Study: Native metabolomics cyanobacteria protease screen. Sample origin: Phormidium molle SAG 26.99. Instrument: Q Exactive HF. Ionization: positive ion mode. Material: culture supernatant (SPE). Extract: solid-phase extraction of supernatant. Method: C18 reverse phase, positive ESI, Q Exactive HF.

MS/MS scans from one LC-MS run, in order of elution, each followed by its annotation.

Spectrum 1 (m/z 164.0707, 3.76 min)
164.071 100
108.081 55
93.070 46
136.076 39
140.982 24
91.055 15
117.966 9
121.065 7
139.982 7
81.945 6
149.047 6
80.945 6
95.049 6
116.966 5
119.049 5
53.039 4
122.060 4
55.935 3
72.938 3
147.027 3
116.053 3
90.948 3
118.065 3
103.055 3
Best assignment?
The ion is C9H10NO2+. Confidence 1.00.
Peaks: 53.039 C4H5+; 91.055 C7H7+ loss of C2H3NO2; 93.070 C7H9+ loss of C2HNO2; 95.049 C6H7O+ loss of C3H3NO; 103.055 C8H7+ loss of CH3NO2; 108.081 C7H10N+ loss of C2O2; 118.065 C8H8N+ loss of CH2O2; 119.049 C8H7O+ loss of CH3NO; 121.065 C8H9O+ loss of HNCO; 122.060 C7H8NO+ loss of C2H2O; 136.076 C8H10NO+ loss of CO; 149.047 C8H7NO2+•; 164.071 C9H10NO2+ precursor

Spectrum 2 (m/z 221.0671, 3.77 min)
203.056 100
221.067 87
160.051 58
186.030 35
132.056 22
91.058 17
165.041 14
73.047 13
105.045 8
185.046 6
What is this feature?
Putatively 6-propionylpteridine-2,4(1H,3H)-dione (C9H8N4O3, [M+H]+): CCC(=O)c1cnc2[nH]c(=O)[nH]c(=O)c2n1 A positional isomer or stereoisomer could give the same spectrum.
Peaks: 105.045 C6H5N2+; 132.056 C7H6N3+ loss of C2H3NO3; 160.051 C8H6N3O+ loss of CH3NO2; 165.041 C6H5N4O2+ (piece *c1cnc2[nH]c(=O)[nH]c(=O)c2n1); 185.046 C9H5N4O+ loss of 2 H2O; 203.056 C9H7N4O2+ loss of H2O; 221.067 C9H9N4O3+ precursor

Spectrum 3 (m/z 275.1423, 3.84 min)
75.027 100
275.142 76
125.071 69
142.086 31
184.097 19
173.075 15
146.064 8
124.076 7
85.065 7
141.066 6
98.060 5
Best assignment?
The ion is C12H23N2O3S+. Confidence 0.95.
Peaks: 75.027 C3H7S+; 85.065 C5H9O+; 98.060 C5H8NO+; 124.076 C7H10NO+; 125.071 C6H9N2O+; 141.066 C6H9N2O2+; 142.086 C7H12NO2+; 146.064 C6H12NOS+; 173.075 C7H13N2OS+; 184.097 C9H14NO3+ loss of C3H9NS; 275.142 C12H23N2O3S+ precursor

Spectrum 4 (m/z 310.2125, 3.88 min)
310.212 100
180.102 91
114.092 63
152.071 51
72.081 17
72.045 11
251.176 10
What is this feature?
The ion is C16H28N3O3+. Confidence 0.98.
Peaks: 72.045 C3H6NO+; 72.081 C4H10N+; 114.092 C6H12NO+; 152.071 C8H10NO2+; 180.102 C10H14NO2+; 251.176 C14H23N2O2+ loss of C2H5NO; 310.212 C16H28N3O3+ precursor

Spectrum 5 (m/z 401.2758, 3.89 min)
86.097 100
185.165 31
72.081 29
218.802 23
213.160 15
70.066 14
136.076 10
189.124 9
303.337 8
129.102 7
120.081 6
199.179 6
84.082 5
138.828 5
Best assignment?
Likely formula C19H36N4O5 ([M+H]+, ion C19H37N4O5+). Class: Polypeptides. Confidence 0.97.
Peaks: 70.066 C4H8N+; 72.081 C4H10N+; 84.082 C5H10N+; 86.097 C5H12N+; 120.081 C8H10N+; 129.102 C6H13N2O+; 136.076 C8H10NO+; 185.165 C10H21N2O+; 189.124 C8H17N2O3+; 213.160 C11H21N2O2+

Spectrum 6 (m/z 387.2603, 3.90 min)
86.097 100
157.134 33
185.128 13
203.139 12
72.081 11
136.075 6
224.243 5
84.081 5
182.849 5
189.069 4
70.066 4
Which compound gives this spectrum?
Likely formula C18H34N4O5 ([M+H]+, ion C18H35N4O5+). Confidence 0.93.
Peaks: 70.066 C4H8N+; 72.081 C4H10N+; 84.081 C5H10N+; 86.097 C5H12N+; 136.075 C8H10NO+; 157.134 C8H17N2O+; 185.128 C9H17N2O2+; 203.139 C9H19N2O3+
Possible structures for C18H34N4O5 [M+H]+ (probability): CCC(C)C(N)C(=O)NC(C)C(=O)NC(C)C(=O)NC(C(=O)O)C(C)CC, p=0.05; CC(C)CC(N)C(=O)NC(C)C(=O)NC(C)C(=O)NC(CC(C)C)C(=O)O (in silico), p=0.04; CC(C)CC(NC(=O)C(C)NC(=O)C(CC(C)C)NC(=O)C(C)N)C(=O)O, p=0.04; something else, p=0.87

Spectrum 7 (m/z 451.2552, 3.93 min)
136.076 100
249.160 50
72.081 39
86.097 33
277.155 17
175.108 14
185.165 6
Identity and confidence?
Likely formula C22H34N4O6 ([M+H]+, ion C22H35N4O6+). Class: Polypeptides. Confidence 0.98.
Peaks: 72.081 C4H10N+; 86.097 C5H12N+; 136.076 C8H10NO+; 175.108 C7H15N2O3+; 185.165 C10H21N2O+; 249.160 C14H21N2O2+; 277.155 C15H21N2O3+
Possible structures for C22H34N4O6 [M+H]+ (probability): CC(C)CC(NC(=O)C(N)Cc1ccc(O)cc1)C(=O)NCC(=O)NC(C(=O)O)C(C)C (in silico), p=0.08; CCC(C)C(NC(=O)C(N)Cc1ccc(O)cc1)C(=O)NCC(=O)NC(C(=O)O)C(C)C (in silico), p=0.04; something else, p=0.88

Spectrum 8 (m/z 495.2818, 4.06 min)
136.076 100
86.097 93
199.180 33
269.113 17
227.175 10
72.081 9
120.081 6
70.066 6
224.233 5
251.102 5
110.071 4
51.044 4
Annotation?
The ion is C24H39N4O7+. Confidence 1.00.
Peaks: 70.066 C4H8N+; 72.081 C4H10N+; 86.097 C5H12N+; 110.071 C5H8N3+; 120.081 C8H10N+; 136.076 C8H10NO+; 199.180 C11H23N2O+; 251.102 C12H15N2O4+; 269.113 C12H17N2O5+

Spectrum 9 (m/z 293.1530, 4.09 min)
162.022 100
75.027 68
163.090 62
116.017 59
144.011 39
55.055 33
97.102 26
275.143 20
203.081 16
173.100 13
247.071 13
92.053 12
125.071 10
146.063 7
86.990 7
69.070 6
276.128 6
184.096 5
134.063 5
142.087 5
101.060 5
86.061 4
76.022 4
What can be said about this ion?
The ion is C12H25N2O4S+. Confidence 0.98.
Peaks: 55.055 C4H7+; 69.070 C5H9+; 75.027 C3H7S+; 76.022 C2H6NS+; 86.061 C4H8NO+; 86.990 C3H3OS+; 92.053 C3H10NS+; 97.102 C7H13+; 101.060 C5H9O2+; 116.017 C4H6NOS+; 125.071 C6H9N2O+; 134.063 C5H12NOS+; 142.087 C7H12NO2+; 144.011 C5H6NO2S+; 146.063 C6H12NOS+; 162.022 C5H8NO3S+; 163.090 C6H15N2OS+; 173.100 C9H17OS+; 275.143 C12H23N2O3S+ loss of H2O; 276.128 C12H22NO4S+ loss of NH3
Possible structures for C12H24N2O4S [M+H]+ (probability): S-(1-hydroxy-3-methylhexan-3-yl)-cysteinylglycine, CCCC(C)(CCO)SCC(N)C(=O)NCC(=O)O, p=0.43; CCCC(SCC(N)C(=O)NCC(=O)O)C(C)CO, p=0.06; CCCC(C)(CCO)NC(CS)C(=O)NCC(=O)O, p=0.03; something else, p=0.48

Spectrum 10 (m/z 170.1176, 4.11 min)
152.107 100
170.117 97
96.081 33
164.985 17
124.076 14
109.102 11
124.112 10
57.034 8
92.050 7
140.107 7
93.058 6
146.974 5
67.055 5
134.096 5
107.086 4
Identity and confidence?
Likely formula C9H15NO2 ([M+H]+, ion C9H16NO2+). Confidence 0.77.
Peaks: 57.034 C3H5O+; 67.055 C5H7+; 92.050 C6H6N+ loss of C3H10O2; 96.081 C6H10N+ loss of C3H6O2; 107.086 C8H11+ loss of CH5NO2; 109.102 C8H13+ loss of CH3NO2; 124.076 C7H10NO+ loss of C2H6O; 124.112 C8H14N+ loss of CH2O2; 134.096 C9H12N+ loss of 2 H2O; 140.107 C8H14NO+ loss of CH2O; 152.107 C9H14NO+ loss of H2O; 170.117 C9H16NO2+ precursor

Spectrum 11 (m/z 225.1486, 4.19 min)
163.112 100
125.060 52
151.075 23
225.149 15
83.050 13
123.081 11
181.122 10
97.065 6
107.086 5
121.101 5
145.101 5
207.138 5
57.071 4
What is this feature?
The ion is C13H21O3+. Confidence 1.00.
Peaks: 57.071 C4H9+; 83.050 C5H7O+; 97.065 C6H9O+; 107.086 C8H11+; 121.101 C9H13+; 123.081 C8H11O+; 125.060 C7H9O2+; 145.101 C11H13+ loss of C2H8O3; 151.075 C9H11O2+ loss of C4H10O; 163.112 C11H15O+ loss of C2H6O2; 181.122 C11H17O2+ loss of C2H4O; 207.138 C13H19O2+ loss of H2O; 225.149 C13H21O3+ precursor

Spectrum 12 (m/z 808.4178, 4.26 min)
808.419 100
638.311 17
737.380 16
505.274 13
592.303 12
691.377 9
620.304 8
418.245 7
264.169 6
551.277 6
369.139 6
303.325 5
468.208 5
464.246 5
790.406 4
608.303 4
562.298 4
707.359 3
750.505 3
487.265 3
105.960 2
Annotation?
No confident match or formula.

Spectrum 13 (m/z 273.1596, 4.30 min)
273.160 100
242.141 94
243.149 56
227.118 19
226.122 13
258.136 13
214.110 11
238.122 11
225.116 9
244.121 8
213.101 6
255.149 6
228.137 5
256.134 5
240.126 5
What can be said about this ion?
Likely formula C16H20N2O2 ([M+H]+, ion C16H21N2O2+). Confidence 0.96.
Peaks: 226.122 C15H16NO+ loss of CH5NO; 227.118 C14H15N2O+ loss of C2H6O; 238.122 C16H16NO+ loss of H2O + NH3; 242.141 C15H18N2O+•; 243.149 C15H19N2O+ loss of CH2O; 256.134 C16H18NO2+ loss of NH3; 258.136 C15H18N2O2+•; 273.160 C16H21N2O2+ precursor

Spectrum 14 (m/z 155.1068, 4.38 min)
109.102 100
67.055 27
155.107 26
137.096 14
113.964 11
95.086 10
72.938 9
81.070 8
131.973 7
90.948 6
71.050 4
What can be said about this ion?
Likely formula C9H14O2 ([M+H]+, ion C9H15O2+). Confidence 0.88.
Peaks: 67.055 C5H7+ loss of C4H8O2; 71.050 C4H7O+ loss of C5H8O; 81.070 C6H9+ loss of C3H6O2; 95.086 C7H11+ loss of C2H4O2; 109.102 C8H13+ loss of CH2O2; 137.096 C9H13O+ loss of H2O; 155.107 C9H15O2+ precursor

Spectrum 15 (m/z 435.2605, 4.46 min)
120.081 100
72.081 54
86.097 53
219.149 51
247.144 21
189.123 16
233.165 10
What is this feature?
Likely formula C22H34N4O5 ([M+H]+, ion C22H35N4O5+). Confidence 0.99.
Peaks: 72.081 C4H10N+; 86.097 C5H12N+; 120.081 C8H10N+; 189.123 C8H17N2O3+; 219.149 C13H19N2O+; 233.165 C14H21N2O+

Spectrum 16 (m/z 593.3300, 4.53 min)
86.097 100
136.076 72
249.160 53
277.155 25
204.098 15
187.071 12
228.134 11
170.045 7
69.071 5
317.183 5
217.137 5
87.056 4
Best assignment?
The ion is C28H45N6O8+. Confidence 0.99.
Peaks: 69.071 C5H9+; 86.097 C5H12N+; 87.056 C3H7N2O+; 136.076 C8H10NO+; 170.045 C7H8NO4+; 187.071 C7H11N2O4+; 204.098 C7H14N3O4+; 228.134 C10H18N3O3+; 249.160 C14H21N2O2+; 277.155 C15H21N2O3+; 317.183 C13H25N4O5+

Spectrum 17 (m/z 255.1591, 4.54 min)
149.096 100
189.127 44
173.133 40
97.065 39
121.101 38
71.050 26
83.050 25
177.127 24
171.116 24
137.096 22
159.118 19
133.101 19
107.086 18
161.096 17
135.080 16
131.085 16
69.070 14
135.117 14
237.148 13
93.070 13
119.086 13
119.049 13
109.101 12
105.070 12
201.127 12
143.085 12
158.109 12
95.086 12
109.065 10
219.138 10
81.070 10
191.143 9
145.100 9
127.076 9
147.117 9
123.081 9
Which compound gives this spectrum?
Likely formula C14H22O4 ([M+H]+, ion C14H23O4+). Confidence 0.92.
Peaks: 69.070 C5H9+; 71.050 C4H7O+; 81.070 C6H9+; 83.050 C5H7O+; 93.070 C7H9+; 95.086 C7H11+; 97.065 C6H9O+; 105.070 C8H9+; 107.086 C8H11+; 109.065 C7H9O+; 109.101 C8H13+; 119.049 C8H7O+; 119.086 C9H11+; 121.101 C9H13+; 123.081 C8H11O+; 127.076 C7H11O2+; 131.085 C10H11+; 133.101 C10H13+; 135.080 C9H11O+; 135.117 C10H15+; 137.096 C9H13O+; 143.085 C11H11+; 147.117 C11H15+; 149.096 C10H13O+; 158.109 C12H14+•; 159.118 C12H15+ loss of C2H8O4; 161.096 C11H13O+ loss of C3H10O3; 171.116 C13H15+ loss of CH8O4; 173.133 C13H17+ loss of CH6O4; 177.127 C12H17O+ loss of C2H6O3; 189.127 C13H17O+ loss of CH6O3; 191.143 C13H19O+ loss of CH2O2 + H2O; 201.127 C14H17O+ loss of 3 H2O; 219.138 C14H19O2+ loss of 2 H2O

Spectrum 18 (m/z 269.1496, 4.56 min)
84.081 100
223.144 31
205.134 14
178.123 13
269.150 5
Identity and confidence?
Likely formula C13H20N2O4 ([M+H]+, ion C13H21N2O4+). Confidence 0.93.
Peaks: 84.081 C5H10N+; 178.123 C11H16NO+ loss of C2H5NO3; 205.134 C12H17N2O+ loss of CH2O2 + H2O; 223.144 C12H19N2O2+ loss of CH2O2; 269.150 C13H21N2O4+ precursor
Possible structures for C13H20N2O4 [M+H]+ (probability): C#CC1CCOC1C(=O)NCCCCC(N)C(=O)O, p=0.10; something else, p=0.90
